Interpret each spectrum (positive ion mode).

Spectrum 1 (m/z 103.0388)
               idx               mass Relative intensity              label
                 1           103.0389                100 C4H7O3+ precursor
                 2            88.0713                  4
                 3            85.0477                 13
                 4            85.0284                 81 C4H5O2+ (H2O lost)
                 5            84.9597                 22
                 6            75.0441                  4 C3H7O2+ (CO lost)
                 7            72.9370                  4
                 8            61.0400                  2
                 9            61.0286                  8 C2H5O2+ (C2H2O lost)
                10            60.0447                 55
                11            59.0687                  3
                12            57.0702                  4
                13            57.0531                  8
                14            57.0338                 39 C3H5O+ (CH2O2 lost)
                15            56.9651                  4
                16            56.0498                  5
ID: Ion formula C4H7O3+; adduct and structure open. May be an in-source fragment. (p = 1.00). tR 99 s.

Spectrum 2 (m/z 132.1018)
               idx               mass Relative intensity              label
                 1           132.1019                 86 C6H14NO2+ precursor
                 2            90.9032                 11
                 3            86.0964                  3
                 4            86.0600                 12 C4H8NO+ (C2H6O lost)
                 5            73.0284                100 C3H5O2+ (C3H9N lost)
                 6            72.9371                  3
                 7            68.0496                  3
                 8            60.0810                 37 C3H10N+ (C3H4O2 lost)
ID: Ion formula C6H14NO2+; adduct and structure open. (p = 1.00). tR 99 s.
Candidates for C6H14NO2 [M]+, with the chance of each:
- 2-formyloxyethyl(trimethyl)azanium, C[N+](C)(C)CCOC=O, p=0.46
- something else, p=0.54

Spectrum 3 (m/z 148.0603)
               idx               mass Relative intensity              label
                 1           148.0599                  9 C5H10NO4+ precursor
                 2           138.0429                  3
                 3           130.0500                 35 C5H8NO3+ (H2O lost)
                 4           130.0290                  3
                 5           120.0322                 76
                 6           102.0549                 41 C4H8NO2+ (CH2O2 lost)
                 7            97.0077                  2
                 8            84.0444                100 C4H6NO+ (CH2O2 + H2O lost)
                 9            57.0450                  3
                10            56.0497                  2
ID: C5H10NO4+; most likely C5H9NO4 as [M+H]+. No structure assigned. (p = 0.95). tR 101 s.
Candidates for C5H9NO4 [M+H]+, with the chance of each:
- glutamic acid, NC(CCC(=O)O)C(=O)O, p=0.26
- something else, p=0.74

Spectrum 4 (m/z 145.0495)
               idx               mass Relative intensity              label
                 1           145.0499                 48 C6H9O4+ precursor
                 2           127.0390                 45 C6H7O3+ (H2O lost)
                 3           122.0192                  6
                 4           121.9659                 10
                 5           117.1022                  6
                 6           117.0700                  3
                 7           116.9661                 15
                 8           115.0392                  4 C5H7O3+ (CH2O lost)
                 9           109.0282                  5
                10           101.0235                 11 C4H5O3+ (C2H4O lost)
                11            99.0440                100 C5H7O2+ (CH2O2 lost)
                12            97.0284                 18 C5H5O2+ (CH4O2 lost)
                13            97.0073                  5
                14            91.0574                  5
                15            90.9476                  3
                16            86.0317                 17
                17            85.0284                 47 C4H5O2+ (C2H4O2 lost)
                18            84.9596                  7
                19            83.0127                 37
                20            81.0336                 10 C5H5O+ (CH2O2 + H2O lost)
                21            73.0284                  5 C3H5O2+ (C3H4O2 lost)
                22            71.0492                 22 C4H7O+ (C2H2O3 lost)
                23            71.0129                  7 C3H3O2+ (C3H6O2 lost)
                24            69.0336                 32 C4H5O+ (C2H4O3 lost)
                25            61.0286                  9 C2H5O2+ (C4H4O2 lost)
                26            57.0337                 11 C3H5O+ (C3H4O3 lost)
                27            55.0182                  5 C3H3O+ (C3H6O3 lost)
                28            53.0390                  6 C4H5+ (C2H4O4 lost)
ID: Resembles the [M+H-H2O]+ spectrum of Monomethyl glutaric acid (COC(=O)CCCC(=O)O, m/z 129.0546); the precursor differs by +O. Ion formula C6H9O4+. The formula is firmer than the structure. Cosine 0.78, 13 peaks. tR 102 s.

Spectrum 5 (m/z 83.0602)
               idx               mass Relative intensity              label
                 1            83.0603                100 C4H7N2+ precursor
                 2            71.0292                  1
                 3            56.0498                 42 C3H6N+ (HCN lost)
                 4            55.0545                  8
                 5            54.0342                  1
ID: C4H7N2+; most likely C4H6N2 as [M+H]+. No structure assigned. (p = 0.99). tR 104 s.
Candidates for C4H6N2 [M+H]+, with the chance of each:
- Fomepizole, Cc1cn[nH]c1, p=0.42
- 4-methylimidazole, Cc1cnc[nH]1, p=0.11
- 2-Methylimidazole, Cc1ncc[nH]1, p=0.06
- something else, p=0.41

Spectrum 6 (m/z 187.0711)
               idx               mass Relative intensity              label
                 1           187.0717                 14 C7H11N2O4+ precursor
                 2           141.0656                  3
                 3            88.0215                  6
                 4            84.0443                100          C4H6NO+
                 5            76.0393                 34         C2H6NO2+
ID: Ion formula C7H11N2O4+; adduct and structure open. Class: Carboxylic acids and derivatives. (p = 1.00). tR 105 s.

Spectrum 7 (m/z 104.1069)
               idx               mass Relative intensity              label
                 1           104.1069                100 C5H14NO+ precursor
                 2            60.0810                 15 C3H10N+ (C2H4O lost)
                 3            58.0654                 24 C3H8N+ (C2H6O lost)
ID: Ion formula C5H14NO+; adduct and structure open. (p = 1.00). tR 105 s.

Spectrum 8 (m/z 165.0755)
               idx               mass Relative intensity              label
                 1           129.0546                 10 C6H9O3+ (2 H2O lost)
                 2           119.0360                  5
                 3            99.0440                 14 C5H7O2+ (CH6O3 lost)
                 4            87.0440                  3
                 5            83.0492                  2
                 6            81.0335                  5 C5H5O+ (CH8O4 lost)
                 7            69.0336                100 C4H5O+ (C2H8O4 lost)
                 8            61.0287                  2
                 9            57.0338                 10           C3H5O+
ID: C6H13O5+; most likely C6H12O5 as [M+H]+. No structure assigned. (p = 0.94). tR 109 s.
Candidates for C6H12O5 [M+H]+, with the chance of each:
- 2-[(1R)-1,2-dihydroxyethyl]oxolane-3,4-diol, OCC(O)C1OCC(O)C1O, p=0.10
- Arabino-2-deoxyhexose, OCC1OC(O)CC(O)C1O, p=0.10
- 2,4-bis(hydroxymethyl)-1,3-dioxan-5-ol, OCC1OCC(O)C(CO)O1, p=0.04
- something else, p=0.76

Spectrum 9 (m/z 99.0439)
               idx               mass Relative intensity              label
                 1            99.0440                 71 C5H7O2+ precursor
                 2            97.0075                  3
                 3            81.0698                  9
                 4            81.0335                 25 C5H5O+ (H2O lost)
                 5            71.9519                  4
                 6            71.0492                 44 C4H7O+ (CO lost)
                 7            69.0336                100 C4H5O+ (CH2O lost)
                 8            61.0286                  3
                 9            57.9350                  3
                10            57.0338                 14 C3H5O+ (C2H2O lost)
                11            56.9651                 27
                12            55.0181                  6 C3H3O+ (C2H4O lost)
                13            53.0389                 39 C4H5+ (CH2O2 lost)
                14            53.0025                  4 C3HO+ (C2H6O lost)
ID: Ion formula C5H7O2+; adduct and structure open. May be an in-source fragment. (p = 1.00). tR 110 s.

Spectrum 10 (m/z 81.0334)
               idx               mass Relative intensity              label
                 1            81.0335                100 C5H5O+ precursor
                 2            79.0542                 43
                 3            54.0342                  7
                 4            53.0389                 92  C4H5+ (CO lost)
                 5            51.0233                  2
ID: Ion formula C5H5O+; adduct and structure open. (p = 0.97). tR 111 s.

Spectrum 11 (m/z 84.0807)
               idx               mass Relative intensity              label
                 1            84.0808                100 C5H10N+ precursor
                 2            82.0649                  4
                 3            56.0498                 55 C3H6N+ (C2H4 lost)
ID: Ion formula C5H10N+; adduct and structure open. (p = 1.00). tR 112 s.
Candidates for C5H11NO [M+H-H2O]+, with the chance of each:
- Prolinol, OCC1CCCN1, p=0.25
- something else, p=0.75

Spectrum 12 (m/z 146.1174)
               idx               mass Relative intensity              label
                 1           146.1175                100 C7H16NO2+ precursor
                 2           128.0196                  1
                 3           100.0755                  2 C5H10NO+ (C2H6O lost)
                 4           100.0502                  2
                 5            87.0440                 49 C4H7O2+ (C3H9N lost)
                 6            72.0808                  1
                 7            60.0810                 30 C3H10N+ (C4H6O2 lost)
                 8            58.0654                  1
ID: Ion formula C7H16NO2+; adduct and structure open. (p = 1.00). tR 114 s.
Candidates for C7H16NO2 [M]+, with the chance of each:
- Acetylcholine, CC(=O)OCC[N+](C)(C)C, p=0.40
- Deoxycarnitine, C[N+](C)(C)CCCC(=O)O, p=0.13
- something else, p=0.47

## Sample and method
Organism or sample type: Homo sapiens
Preparation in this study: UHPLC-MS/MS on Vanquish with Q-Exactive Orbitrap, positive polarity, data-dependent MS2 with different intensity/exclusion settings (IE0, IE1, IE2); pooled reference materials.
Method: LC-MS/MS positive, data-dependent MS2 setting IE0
Material: serum
Title: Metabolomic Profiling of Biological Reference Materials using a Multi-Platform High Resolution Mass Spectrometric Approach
Tags: Metabolomics, Biofluid
